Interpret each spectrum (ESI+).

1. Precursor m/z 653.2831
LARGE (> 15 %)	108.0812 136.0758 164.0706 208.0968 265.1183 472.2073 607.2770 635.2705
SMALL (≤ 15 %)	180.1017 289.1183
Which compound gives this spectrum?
C33H41N4O10+; most likely C33H40N4O10 as [M+H]+. No structure assigned. CE 27.5.
Annotated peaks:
  635.2705 = C33H39N4O9+ (loss of H2O)
  607.2770 = C32H39N4O8+ (loss of CH2O2)
  472.2073 = C24H30N3O7+ (loss of C9H11NO3)
  289.1183 = C15H17N2O4+
  265.1183 = C13H17N2O4+
  208.0968 = C11H14NO3+
  180.1017 = C10H14NO2+
  164.0706 = C9H10NO2+
  136.0758 = C8H10NO+
  108.0812 = C7H10N+

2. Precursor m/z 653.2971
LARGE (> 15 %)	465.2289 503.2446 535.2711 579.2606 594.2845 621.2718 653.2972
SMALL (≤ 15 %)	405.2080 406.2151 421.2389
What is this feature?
C37H41N4O7+; most likely C37H40N4O7 as [M+H]+. No structure assigned. Likely class: Tetrapyrroles and derivatives. CE 27.5.
Annotated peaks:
  653.2972 = C37H41N4O7+ precursor
  621.2718 = C36H37N4O6+ (loss of CH4O)
  579.2606 = C34H35N4O5+ (loss of C3H6O2)
Ranked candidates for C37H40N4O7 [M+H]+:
  C=Cc1c(C)c2cc3nc(c4c5nc(cc6[nH]c(cc1[nH]2)c(C)c6CC)C(C)=C5C(=O)OC4(OC)C(=O)OC)C(CCC(=O)OC)C3C, p=0.30
  C=Cc1c2[nH]c(c1C)C=C1N=C(C(=C(O)C(=O)OC)C3=NC(=CC4=NC(=C2)C(C)=C4CC)C(C)=C3C(=O)OC)C(CCC(=O)OC)C1C, p=0.24
  CCC1=C(C=O)c2cc3[nH]c(cc4nc(c5c6[nH]c(cc1n2)c(C)c6C(=O)C5(OC)C(=O)OC)C(CCC(=O)OC)C4C)c(C)c3CC (in silico), p=0.03
  something else, p=0.43

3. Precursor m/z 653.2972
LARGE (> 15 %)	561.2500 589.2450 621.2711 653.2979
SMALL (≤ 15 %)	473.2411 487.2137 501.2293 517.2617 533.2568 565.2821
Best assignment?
C37H41N4O7+; most likely C37H40N4O7 as [M+H]+. No structure assigned. Likely class: Tetrapyrroles and derivatives. CE 27.5.
Annotated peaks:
  653.2979 = C37H41N4O7+ precursor
  621.2711 = C36H37N4O6+ (loss of CH4O)
  589.2450 = C35H33N4O5+ (loss of C2H8O2)
  565.2821 = C34H37N4O4+ (loss of C3H4O3)
  561.2500 = C34H33N4O4+ (loss of C3H8O3)
  533.2568 = C33H33N4O3+ (loss of C4H8O4)
  517.2617 = C33H33N4O2+ (loss of C4H8O5)
  473.2411 = C24H33N4O6+ (loss of C13H8O)
Ranked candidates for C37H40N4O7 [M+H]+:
  C=Cc1c(C)c2cc3nc(c4c5nc(cc6[nH]c(cc1[nH]2)c(C)c6CC)C(C)=C5C(=O)OC4(OC)C(=O)OC)C(CCC(=O)OC)C3C, p=0.08
  C=Cc1c(C)c2cc3nc(c(C(=O)C(=O)OC)c4nc(cc5[nH]c(cc1[nH]2)c(C)c5CC)C(C)=C4C(=O)OC)C(CCC(=O)OC)C3C (in silico), p=0.03
  something else, p=0.89

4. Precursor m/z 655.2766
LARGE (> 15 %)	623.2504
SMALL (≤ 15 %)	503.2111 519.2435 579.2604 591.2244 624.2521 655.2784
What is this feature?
C36H39N4O8+; most likely C36H38N4O8 as [M+H]+. No structure assigned. Likely class: Tetrapyrroles and derivatives. CE 27.5.
Annotated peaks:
  655.2784 = C36H39N4O8+ precursor
  623.2504 = C35H35N4O7+ (loss of CH4O)
  591.2244 = C34H31N4O6+ (loss of C2H8O2)
  579.2604 = C34H35N4O5+ (loss of C2H4O3)

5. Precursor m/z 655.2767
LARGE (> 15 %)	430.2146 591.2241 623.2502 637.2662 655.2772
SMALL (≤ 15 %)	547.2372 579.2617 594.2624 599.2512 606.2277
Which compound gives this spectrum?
C36H39N4O8+; most likely C36H38N4O8 as [M+H]+. No structure assigned. Likely class: Tetrapyrroles and derivatives. CE 27.5.
Annotated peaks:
  655.2772 = C36H39N4O8+ precursor
  637.2662 = C36H37N4O7+ (loss of H2O)
  623.2502 = C35H35N4O7+ (loss of CH4O)
  599.2512 = C33H35N4O7+ (loss of C3H4O)
  594.2624 = C35H36N3O6+ (loss of CH3NO2)
  591.2241 = C34H31N4O6+ (loss of C2H8O2)
  579.2617 = C34H35N4O5+ (loss of C2H4O3)

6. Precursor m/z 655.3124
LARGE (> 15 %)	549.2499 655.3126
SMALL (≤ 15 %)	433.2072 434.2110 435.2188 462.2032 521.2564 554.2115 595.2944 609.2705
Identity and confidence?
C37H43N4O7+; most likely C37H42N4O7 as [M+H]+. No structure assigned. Likely class: Tetrapyrroles and derivatives. CE 27.5.
Annotated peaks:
  655.3126 = C37H43N4O7+ precursor
  609.2705 = C35H37N4O6+ (loss of C2H6O)
  549.2499 = C33H33N4O4+ (loss of C4H10O3)
  521.2564 = C32H33N4O3+ (loss of C5H10O4)
  462.2032 = C26H28N3O5+ (loss of C11H15NO2)

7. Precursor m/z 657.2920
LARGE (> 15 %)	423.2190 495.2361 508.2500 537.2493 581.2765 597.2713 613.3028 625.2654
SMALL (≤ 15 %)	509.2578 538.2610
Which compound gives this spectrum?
C36H41N4O8+; most likely C36H40N4O8 as [M+H]+. No structure assigned. Likely class: Tetrapyrroles and derivatives. CE 27.5.
Annotated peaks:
  625.2654 = C35H37N4O7+ (loss of CH4O)
  613.3028 = C35H41N4O6+ (loss of CO2)
  597.2713 = C34H37N4O6+ (loss of C2H4O2)
  581.2765 = C34H37N4O5+ (loss of C2H4O3)
  538.2610 = C34H36NO5+ (loss of C2H5N3O3)
  509.2578 = C33H35NO4+•
  508.2500 = C33H34NO4+ (loss of C3H7N3O4)
  495.2361 = C27H33N3O6+•
  423.2190 = C27H27N4O+

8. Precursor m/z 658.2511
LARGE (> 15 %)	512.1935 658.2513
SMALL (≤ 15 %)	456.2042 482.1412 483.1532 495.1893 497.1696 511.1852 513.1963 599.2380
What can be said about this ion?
No confident match or formula. CE 27.5.

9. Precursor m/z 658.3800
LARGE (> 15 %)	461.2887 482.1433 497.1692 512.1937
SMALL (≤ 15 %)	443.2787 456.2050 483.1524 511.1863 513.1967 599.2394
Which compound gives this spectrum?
Unknown. CE 27.5.

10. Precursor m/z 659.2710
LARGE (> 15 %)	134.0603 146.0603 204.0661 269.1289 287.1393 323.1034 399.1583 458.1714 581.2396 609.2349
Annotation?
C35H39N4O9+; most likely C35H38N4O9 as [M+H]+. No structure assigned. Likely class: Tetrapyrroles and derivatives. CE 27.5.
Annotated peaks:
  609.2349 = C34H33N4O7+ (loss of CH6O2)
  581.2396 = C33H33N4O6+ (loss of C2H6O3)
  458.1714 = C26H24N3O5+
  399.1583 = C24H21N3O3+•
  323.1034 = C18H15N2O4+
  287.1393 = C16H19N2O3+
  269.1289 = C16H17N2O2+
  204.0661 = C11H10NO3+
  146.0603 = C9H8NO+
  134.0603 = C8H8NO+

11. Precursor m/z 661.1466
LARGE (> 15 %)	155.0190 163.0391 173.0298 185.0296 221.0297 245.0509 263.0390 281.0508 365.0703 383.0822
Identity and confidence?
No confident match or formula. CE 27.5.

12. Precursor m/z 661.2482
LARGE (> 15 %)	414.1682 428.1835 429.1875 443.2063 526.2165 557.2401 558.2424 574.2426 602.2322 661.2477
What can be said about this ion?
Formula C36H30F2N8O3 ([M+H]+), rings plus double bonds: 25. No structure assigned. CE 27.5.
Annotated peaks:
  661.2477 = C36H31F2N8O3+ precursor
  602.2322 = C34H29FN7O3+ (loss of C2H2FN)
  574.2426 = C35H30F2N5O+ (loss of CHN3O2)
  429.1875 = C28H26FO3+

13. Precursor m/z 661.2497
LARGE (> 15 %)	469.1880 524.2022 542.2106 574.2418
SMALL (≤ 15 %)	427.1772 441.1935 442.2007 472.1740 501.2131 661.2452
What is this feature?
Unknown. CE 27.5.

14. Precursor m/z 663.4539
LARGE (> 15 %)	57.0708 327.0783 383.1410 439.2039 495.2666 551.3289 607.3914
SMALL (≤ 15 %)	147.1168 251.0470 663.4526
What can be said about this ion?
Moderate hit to Tris(2,4-di-tert-butylphenyl)phosphate, CC(C)(C)c1ccc(OP(=O)(Oc2ccc(C(C)(C)C)cc2C(C)(C)C)Oc2ccc(C(C)(C)C)cc2C(C)(C)C)c(C(C)(C)C)c1; C42H63O4P as [M+H]+. The formula is firmer than the structure. Belongs to Organic acids and derivatives / Organic phosphoric acids and derivatives. CE 27.5.
Annotated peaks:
  663.4526 = C42H64O4P+ precursor
  607.3914 = C38H56O4P+ (loss of C4H8)
  551.3289 = C34H48O4P+ (loss of C8H16)
  495.2666 = C30H40O4P+ (loss of C12H24)
  439.2039 = C26H32O4P+
  383.1410 = C22H24O4P+
  327.0783 = C18H16O4P+

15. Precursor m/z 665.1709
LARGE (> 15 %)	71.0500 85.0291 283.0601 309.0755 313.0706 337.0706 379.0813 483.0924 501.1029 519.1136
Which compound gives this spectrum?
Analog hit: isovitexin 2''-O-rhamnoside | CC1OC(OC2C(c3c(O)cc4oc(-c5ccc(O)cc5)cc(=O)c4c3O)OC(CO)C(O)C2O)C(O)C(O)C1O | [M+H]+ | delta +86.0004 | +C3H2O3. (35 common, 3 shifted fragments) Likely C30H32O17, observed as [M+H]+. The link is tentative. CE 27.5.
Annotated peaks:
  519.1136 = C24H23O13+ (loss of C6H10O4)
  501.1029 = C24H21O12+ (loss of C6H12O5)
  483.0924 = C24H19O11+ (loss of C6H14O6)
  379.0813 = C21H15O7+
  337.0706 = C19H13O6+
  313.0706 = C17H13O6+
  309.0755 = C18H13O5+
  283.0601 = C16H11O5+
  85.0291 = C4H5O2+
  71.0500 = C4H7O+

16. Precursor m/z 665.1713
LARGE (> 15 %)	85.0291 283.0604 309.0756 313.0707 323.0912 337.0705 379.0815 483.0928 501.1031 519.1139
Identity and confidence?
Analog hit: isovitexin 2''-O-rhamnoside | CC1OC(OC2C(c3c(O)cc4oc(-c5ccc(O)cc5)cc(=O)c4c3O)OC(CO)C(O)C2O)C(O)C(O)C1O | [M+H]+ | delta +86.0004 | +C3H2O3. 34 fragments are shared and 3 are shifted. Ion C30H33O17+, neutral C30H32O17. The link is tentative. CE 27.5.
Annotated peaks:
  519.1139 = C24H23O13+ (loss of C6H10O4)
  501.1031 = C24H21O12+ (loss of C6H12O5)
  483.0928 = C24H19O11+ (loss of C6H14O6)
  379.0815 = C21H15O7+
  337.0705 = C19H13O6+
  323.0912 = C19H15O5+
  313.0707 = C17H13O6+
  309.0756 = C18H13O5+
  283.0604 = C16H11O5+
  85.0291 = C4H5O2+

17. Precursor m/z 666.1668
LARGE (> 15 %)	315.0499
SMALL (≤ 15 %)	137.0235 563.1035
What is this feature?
Formula only (level 4): ion C29H32NO17+; adduct uncertain. CE 27.5.
Annotated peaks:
  563.1035 = C25H23O15+ (loss of C4H9NO2)
  315.0499 = C16H11O7+
  137.0235 = C7H5O3+

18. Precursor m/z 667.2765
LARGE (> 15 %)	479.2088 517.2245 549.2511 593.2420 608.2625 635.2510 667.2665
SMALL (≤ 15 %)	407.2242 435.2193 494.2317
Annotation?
No confident match or formula. CE 27.5.

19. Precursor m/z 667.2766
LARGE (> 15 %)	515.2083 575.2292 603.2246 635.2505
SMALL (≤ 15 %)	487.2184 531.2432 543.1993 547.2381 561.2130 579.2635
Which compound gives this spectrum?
C37H39N4O8+; most likely C37H38N4O8 as [M+H]+. No structure assigned. Likely class: Tetrapyrroles and derivatives. CE 27.5.
Annotated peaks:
  635.2505 = C36H35N4O7+ (loss of CH4O)
  603.2246 = C35H31N4O6+ (loss of C2H8O2)
  575.2292 = C34H31N4O5+ (loss of C3H8O3)
  561.2130 = C33H29N4O5+ (loss of C4H10O3)

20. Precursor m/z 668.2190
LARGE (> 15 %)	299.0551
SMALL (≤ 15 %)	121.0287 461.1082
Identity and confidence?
Tentative composition C30H38NO16+. CE 27.5.
Annotated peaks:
  461.1082 = C22H21O11+
  299.0551 = C16H11O6+
  121.0287 = C7H5O2+

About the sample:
Organism listed for the study: Ficus carica
Acquired on: Q Exactive
Title: Reference metabolome of Ficus carica, several tissues, redundant spectra removed
